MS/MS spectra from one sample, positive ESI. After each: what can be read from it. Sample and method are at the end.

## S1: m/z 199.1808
199.1807; 24 C11H23N2O+ (precursor) / 100.0762; 31 C5H10NO+ /
83.0860; 5 C6H11+ / 74.0972; 100 C4H12N+ /
72.0449; 6 C3H6NO+
Annotation: Likely formula C11H22N2O ([M+H]+, ion C11H23N2O+). Likely class: Organic carbonic acids and derivatives. Confidence 0.96. Retention 14.7 min.
Possible structures for C11H22N2O [M+H]+ (probability): 3-cyclohexyl-1,1-diethylurea, CCN(CC)C(=O)NC1CCCCC1, p=20%; other, p=80%

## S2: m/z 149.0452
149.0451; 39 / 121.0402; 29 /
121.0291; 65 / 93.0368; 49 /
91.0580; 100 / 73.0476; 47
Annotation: Not annotated. Retention 14.8 min.

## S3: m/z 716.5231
575.5045; 100 / 237.2211; 9 /
149.1326; 13 C11H17+ / 135.1166; 25 C10H15+ /
123.1173; 13 C9H15+ / 121.1014; 33 C9H13+ /
109.1017; 27 C8H13+ / 107.0861; 12 C8H11+ /
97.1016; 26 C7H13+ / 95.0862; 48 C7H11+ /
93.0705; 16 C7H9+ / 83.0862; 43 C6H11+ /
81.0706; 51 C6H9+ / 71.0864; 10 C5H11+ /
69.0706; 55 C5H9+ / 67.0550; 39 C5H7+ /
57.0708; 14 C4H9+ / 55.0550; 27 C4H7+
Annotation: Level 3: PE 34:2 | C39H74NO8P | [M+H]+. Retention 14.7 min.

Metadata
Species: Synechococcus elongatus
Mass spectrometer: Q Exactive HF
Sample: genotype: wild type; extract: 80% methanol; treatment: CutA protein flow injection
Data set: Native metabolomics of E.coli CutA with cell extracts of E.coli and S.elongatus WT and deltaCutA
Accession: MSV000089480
